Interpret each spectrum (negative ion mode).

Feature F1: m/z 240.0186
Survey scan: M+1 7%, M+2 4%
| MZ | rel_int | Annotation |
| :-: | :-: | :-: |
| 240.0185 | 100 | C6H10NO7S- precursor |
| 158.0460 | 69 | C6H8NO4- (H2O3S lost) |
| 89.0244 | 49 | C3H5O3- |
| 80.9652 | 44 | HO3S- |
| 114.0561 | 35 | C5H8NO2- |
| 121.9918 | 29 | C2H4NO3S- |
| 167.9973 | 16 | C3H6NO5S- (C3H4O2 lost) |
| 149.9869 | 6 | C3H4NO4S- (C3H6O3 lost) |
| 86.0247 | 4 | C3H4NO2- |
| 71.0138 | 3 | C3H3O2- |
| 196.0287 | 3 |  |
| 124.0072 | 2 |  |
| 150.9708 | 2 |  |
| 151.8862 | 1 |  |
| 152.0017 | 1 |  |
| 96.9602 | 1 |  |
| 159.0503 | 1 |  |
ID: Ion C6H10NO7S-, likely [M-H]- of C6H11NO7S; structure open. Likely class: Carboxylic acids and derivatives. Retention 0.8 min. CE 30.
Possible structures for C6H11NO7S [M-H]- (probability): 0.14 CC(O)C(=O)NC(CS(=O)(=O)O)C(=O)O (in silico); 0.07 CC(OC(=O)C(N)CS(=O)(=O)O)C(=O)O (in silico); 0.79 something else

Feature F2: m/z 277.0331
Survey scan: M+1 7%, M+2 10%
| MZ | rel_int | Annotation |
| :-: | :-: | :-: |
| 96.9696 | 100 | H2O4P- |
| 78.9591 | 8 | O3P- |
ID: The ion is C6H14O10P-. Likely class: Organic phosphoric acids and derivatives. Retention 0.9 min. CE 30.
Possible structures (probability): 0.30 Xylitol 5-phosphate, O=P(O)(O)OCC(O)C(O)C(O)CO as [M+HCOO]-; 0.11 O=P(O)(O)OC(O)C(O)C(O)C(O)C(O)CO as [M-H]-; 0.59 something else

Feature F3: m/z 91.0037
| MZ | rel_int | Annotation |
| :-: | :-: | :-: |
| 44.9982 | 100 | CHO2- (CH2O2 lost) |
| 45.0231 | 15 |  |
| 43.0189 | 14 |  |
| 41.0031 | 5 |  |
| 44.0224 | 4 |  |
| 47.9354 | 3 |  |
| 72.9929 | 3 |  |
| 62.9799 | 3 |  |
ID: The ion is C2H3O4-. This ion alone may not settle the call. Retention 0.9 min. CE 30.

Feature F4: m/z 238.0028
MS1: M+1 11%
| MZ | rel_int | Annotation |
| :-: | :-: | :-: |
| 80.9652 | 100 | HO3S- |
| 156.0303 | 51 | C6H6NO4- (H2O3S lost) |
| 194.0130 | 47 | C5H8NO5S- (CO2 lost) |
| 238.0031 | 36 | C6H8NO7S- precursor |
| 87.0087 | 31 | C3H3O3- |
| 96.9601 | 30 | HO4S- |
| 121.9919 | 26 | C2H4NO3S- |
| 112.0405 | 20 | C5H6NO2- |
| 84.0455 | 9 | C4H6NO- |
| 124.0074 | 7 | C2H6NO3S- |
| 78.9588 | 6 |  |
| 193.9005 | 6 |  |
| 85.9488 | 3 |  |
| 223.0213 | 3 |  |
| 73.0928 | 3 |  |
ID: Ion C6H8NO7S-, likely [M-H]- of C6H9NO7S; structure open. Retention 0.9 min. CE 30.
Possible structures for C6H9NO7S [M-H]- (probability): 0.13 CC(=O)C(=O)NC(CS(=O)(=O)O)C(=O)O (in silico); 0.05 CC(NC(=O)C1OC1C(=O)O)S(=O)(=O)O (in silico); 0.03 2-(aminomethyl)-4,7-dioxo-1,3-dioxepane-2-sulfonic acid, NCC1(S(=O)(=O)O)OC(=O)CCC(=O)O1; 0.79 something else

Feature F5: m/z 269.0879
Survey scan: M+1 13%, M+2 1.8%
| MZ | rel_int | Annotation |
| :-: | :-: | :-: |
| 89.0244 | 100 | C3H5O3- |
| 59.0138 | 2 |  |
| 119.0348 | 1 |  |
ID: The ion is C9H17O9-. Retention 0.9 min. CE 30.

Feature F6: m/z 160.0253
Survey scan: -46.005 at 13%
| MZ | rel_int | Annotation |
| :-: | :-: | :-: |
| 116.0354 | 100 | C4H6NO3- (CO2 lost) |
| 160.0253 | 43 | C5H6NO5- precursor |
| 44.0142 | 26 | CH2NO- |
| 44.9982 | 22 | CHO2- |
| 73.0295 | 20 | C3H5O2- (C2HNO3 lost) |
| 88.0405 | 16 | C3H6NO2- (C2O3 lost) |
| 59.0138 | 12 | C2H3O2- |
| 115.0037 | 10 | C4H3O4- (CH3NO lost) |
| 114.0196 | 9 | C4H4NO3- (CH2O2 lost) |
| 118.0508 | 9 |  |
| 71.0139 | 8 | C3H3O2- (C2H3NO3 lost) |
| 113.0245 | 7 |  |
| 41.9986 | 6 | CNO- |
| 85.0294 | 6 | C4H5O2- (CHNO3 lost) |
| 98.0245 | 5 | C4H4NO2- (CH2O3 lost) |
| 58.0298 | 4 | C2H4NO- |
| 142.0146 | 4 | C5H4NO4- (H2O lost) |
| 89.0245 | 3 |  |
| 131.0351 | 2 |  |
| 142.0511 | 2 |  |
| 101.0243 | 2 |  |
| 116.0711 | 2 |  |
| 72.0458 | 2 |  |
| 95.0138 | 1 |  |
| 61.9885 | 1 |  |
| 82.9389 | 1 |  |
| 89.9230 | 1 |  |
ID: The ion is C5H6NO5-. Likely class: Carboxylic acids and derivatives. Retention 0.9 min. CE 30.

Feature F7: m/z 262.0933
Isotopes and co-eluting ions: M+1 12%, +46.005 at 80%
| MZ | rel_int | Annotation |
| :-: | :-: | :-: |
| 98.0611 | 100 | C5H8NO- |
| 142.0510 | 54 | C6H8NO3- |
| 155.9514 | 16 |  |
| 59.0140 | 7 | C2H3O2- |
| 262.0922 | 7 | C10H16NO7- precursor |
| 158.0636 | 6 |  |
| 161.0365 | 6 |  |
| 124.0403 | 6 | C6H6NO2- |
| 163.9182 | 5 |  |
| 220.1946 | 5 |  |
ID: Ion C10H16NO7-, likely [M-H]- of C10H17NO7; structure open. Retention 0.9 min. CE 30.

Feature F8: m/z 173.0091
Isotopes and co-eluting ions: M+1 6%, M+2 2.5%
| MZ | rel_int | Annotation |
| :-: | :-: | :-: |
| 111.0088 | 100 | C5H3O3- (CH2O3 lost) |
| 85.0295 | 18 | C4H5O2- (C2O4 lost) |
| 67.0190 | 4 | C4H3O- |
| 129.0193 | 4 |  |
| 57.0345 | 3 |  |
ID: Ion C6H5O6-, likely [M-H]- of C6H6O6; structure open. Likely class: Carboxylic acids and derivatives. Retention 1.0 min. CE 30.
Possible structures (probability): 0.09 4-hydroxy-2,6-dioxooxane-4-carboxylic acid, O=C1CC(O)(C(=O)O)CC(=O)O1 as [M-H]- (in silico); 0.08 Citric acid, O=C(O)CC(O)(CC(=O)O)C(=O)O as [M-H-H2O]-; 0.08 5-oxooxolane-2,3-dicarboxylic acid, O=C1CC(C(=O)O)C(C(=O)O)O1 as [M-H]-; 0.07 Aconitic acid, O=C(O)C=C(CC(=O)O)C(=O)O as [M-H]-; 0.03 2-(3-hydroxy-2,5-dioxooxolan-3-yl)acetic acid, O=C(O)CC1(O)CC(=O)OC1=O as [M-H]- (in silico); 0.65 something else

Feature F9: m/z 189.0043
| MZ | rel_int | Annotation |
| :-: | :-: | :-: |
| 57.0345 | 100 | C3H5O- |
| 101.0244 | 63 | C4H5O3- (C2O4 lost) |
| 83.0138 | 18 | C4H3O2- |
| 73.0295 | 16 | C3H5O2- |
| 127.0038 | 15 | C5H3O4- (CH2O3 lost) |
| 189.0042 | 8 | C6H5O7- precursor |
| 111.0087 | 7 | C5H3O3- (CH2O4 lost) |
| 87.0087 | 7 | C3H3O3- |
| 99.0086 | 4 |  |
| 145.0143 | 3 |  |
| 85.0293 | 3 |  |
| 116.0720 | 2 |  |
| 144.9591 | 1 |  |
| 55.0190 | 1 |  |
| 129.0194 | 1 |  |
ID: The ion is C6H5O7-. Likely class: Carboxylic acids and derivatives. Retention 1.0 min. CE 30.

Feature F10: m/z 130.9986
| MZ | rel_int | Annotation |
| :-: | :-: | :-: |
| 87.0088 | 100 | C3H3O3- (CO2 lost) |
| 85.0295 | 35 |  |
| 87.0451 | 18 |  |
| 113.0246 | 17 |  |
| 85.0659 | 15 |  |
| 73.0295 | 12 |  |
| 88.0404 | 10 |  |
| 57.0346 | 9 |  |
| 59.0138 | 8 | C2H3O2- (C2O3 lost) |
| 101.0245 | 5 |  |
| 71.0139 | 3 |  |
| 69.0345 | 3 |  |
| 87.0348 | 3 |  |
| 75.0088 | 2 |  |
| 83.0138 | 2 |  |
| 44.9982 | 2 |  |
| 114.0196 | 2 |  |
| 43.0189 | 1 |  |
| 55.0190 | 1 |  |
| 95.0138 | 1 |  |
ID: Ion C4H3O5-, likely [M-H]- of C4H4O5; structure open. Retention 1.0 min. CE 30.

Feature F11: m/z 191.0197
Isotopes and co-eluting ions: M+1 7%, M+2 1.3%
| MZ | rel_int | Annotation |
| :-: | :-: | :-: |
| 111.0088 | 100 | C5H3O3- (CH4O4 lost) |
| 87.0088 | 38 | C3H3O3- |
| 85.0295 | 24 | C4H5O2- |
| 191.0197 | 17 | C6H7O7- precursor |
| 129.0195 | 8 | C5H5O4- (CH2O3 lost) |
| 57.0346 | 5 | C3H5O- |
| 173.0092 | 3 | C6H5O6- (H2O lost) |
| 130.9985 | 3 | C4H3O5- (*C(O)(CC(=O)O)C(=O)O) |
| 154.9996 | 1 |  |
ID: Citric acid, C6H8O7, [M-H]-, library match (level 2). SMILES O=C(O)CC(O)(CC(=O)O)C(=O)O. Class: Carboxylic acids and derivatives. Retention 1.0 min. CE 30.

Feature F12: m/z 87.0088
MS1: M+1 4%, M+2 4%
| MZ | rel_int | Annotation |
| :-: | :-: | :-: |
| 87.0088 | 100 | C3H3O3- precursor |
| 43.0189 | 4 | C2H3O- (CO2 lost) |
| 41.0032 | 3 | C2HO- (CH2O2 lost) |
| 59.0138 | 1 | C2H3O2- (CO lost) |
ID: The ion is C3H3O3-. Retention 1.0 min. CE 30.

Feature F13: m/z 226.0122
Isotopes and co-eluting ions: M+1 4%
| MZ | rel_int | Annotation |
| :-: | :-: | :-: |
| 96.9696 | 100 | H2O4P- |
| 78.9590 | 9 | O3P- |
| 128.0353 | 7 | C5H6NO3- (H3PO4 lost) |
ID: Ion C5H9NO7P-, likely [M-H]- of C5H10NO7P; structure open. Likely class: Carboxylic acids and derivatives. Retention 1.0 min. CE 30.
Possible structures for C5H10NO7P [M-H]- (probability): 0.29 gamma-Glutamyl phosphate, NC(CCC(=O)OP(=O)(O)O)C(=O)O; 0.71 something else

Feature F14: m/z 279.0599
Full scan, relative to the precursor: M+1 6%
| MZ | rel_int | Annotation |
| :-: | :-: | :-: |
| 128.0354 | 100 | C5H6NO3- |
| 279.0604 | 4 | C10H12N2NaO6- precursor |
ID: The ion is C10H12N2NaO6-. This ion alone may not settle the call. Retention 1.0 min. CE 30.

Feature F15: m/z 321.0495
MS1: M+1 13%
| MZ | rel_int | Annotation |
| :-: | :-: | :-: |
| 195.0066 | 100 | C5H8O6P- (*C1CC(O)C(COP(=O)(O)O)O1) |
| 78.9591 | 96 | O3P- metaphosphate |
| 125.0357 | 61 | C5H5N2O2- (*n1cc(C)c(O)nc1=O) |
| 321.0494 | 33 | C10H14N2O8P- precursor |
| 176.9960 | 29 | C5H6O5P- |
| 96.9697 | 24 | H2O4P- dihydrogen phosphate |
| 150.9800 | 1 | C3H4O5P- |
| 211.0018 | 1 |  |
| 164.8953 | 1 |  |
ID: Neutral formula C10H15N2O8P ([M-H]-); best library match Thymidine 5'-monophosphate, SMILES Cc1cn(C2CC(O)C(COP(=O)(O)O)O2)c(=O)nc1O. Isomers are not excluded. Class: Pyrimidine nucleotides. Retention 1.0 min. CE 30.

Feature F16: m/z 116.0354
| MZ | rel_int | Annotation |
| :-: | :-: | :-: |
| 116.0353 | 100 | C4H6NO3- precursor |
| 88.0404 | 16 | C3H6NO2- (CO lost) |
| 74.0248 | 5 | C2H4NO2- (C2H2O lost) |
| 73.0295 | 5 | C3H5O2- (HNCO lost) |
| 72.0455 | 4 | C3H6NO- (CO2 lost) |
| 98.0248 | 3 | C4H4NO2- (H2O lost) |
| 114.0197 | 2 |  |
| 72.0172 | 2 |  |
| 71.0138 | 2 | C3H3O2- (CH3NO lost) |
| 59.0138 | 1 | C2H3O2- (C2H3NO lost) |
| 99.0089 | 1 | C4H3O3- (NH3 lost) |
ID: The ion is C4H6NO3-. Retention 1.0 min. CE 30.

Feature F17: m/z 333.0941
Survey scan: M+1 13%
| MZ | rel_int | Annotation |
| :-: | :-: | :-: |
| 89.0244 | 100 | C3H5O3- |
| 243.0623 | 14 | C9H11N2O6- (C3H6O3 lost) |
| 200.0565 | 6 | C8H10NO5- |
| 110.0248 | 3 |  |
| 172.1092 | 2 |  |
| 111.0199 | 2 |  |
| 88.9883 | 2 |  |
| 152.0357 | 1 |  |
| 115.0037 | 1 |  |
| 153.0307 | 1 |  |
ID: Best ion formula, uncertain: C12H17N2O9-. Retention 1.0 min. CE 30.

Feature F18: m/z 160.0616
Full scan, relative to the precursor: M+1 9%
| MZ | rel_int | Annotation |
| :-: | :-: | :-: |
| 74.0247 | 100 | C2H4NO2- (C4H6O2 lost) |
| 116.0354 | 69 | C4H6NO3- (C2H4O lost) |
| 72.0455 | 27 | C3H6NO- (C3H4O3 lost) |
| 73.0295 | 26 |  |
| 98.0248 | 25 | C4H4NO2- (C2H6O2 lost) |
| 160.0617 | 22 | C6H10NO4- precursor |
| 59.0138 | 17 |  |
| 71.0139 | 10 |  |
| 85.0296 | 8 |  |
| 113.0249 | 6 |  |
| 118.0510 | 5 | C4H8NO3- (C2H2O lost) |
| 88.0406 | 4 |  |
| 89.0245 | 4 |  |
| 131.0355 | 4 |  |
| 98.0612 | 4 |  |
| 58.0299 | 2 |  |
| 101.0249 | 2 |  |
| 70.0300 | 2 | C3H4NO- (C3H6O3 lost) |
| 95.0140 | 2 |  |
| 97.0295 | 1 |  |
| 142.0510 | 1 |  |
| 116.0711 | 1 |  |
| 81.0350 | 1 |  |
| 83.0139 | 1 |  |
ID: [M-H]- of C6H11NO4; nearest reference CC(=O)NC(C(=O)O)C(C)O, or a close isomer. Retention 1.0 min. CE 30.

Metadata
Species: Lacticaseibacillus casei
Instrument: Thermo Orbitrap Exploris 120
Preparation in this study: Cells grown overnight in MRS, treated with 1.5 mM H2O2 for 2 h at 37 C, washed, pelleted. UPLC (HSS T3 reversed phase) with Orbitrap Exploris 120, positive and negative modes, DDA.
Time: 2 hours
Dose: 1.5 mM
Genotype: wild type
Method: negative ion mode, reversed phase
Treatment: hydrogen peroxide oxidative stress
Medium: MRS
Material: bacterial cells
Title: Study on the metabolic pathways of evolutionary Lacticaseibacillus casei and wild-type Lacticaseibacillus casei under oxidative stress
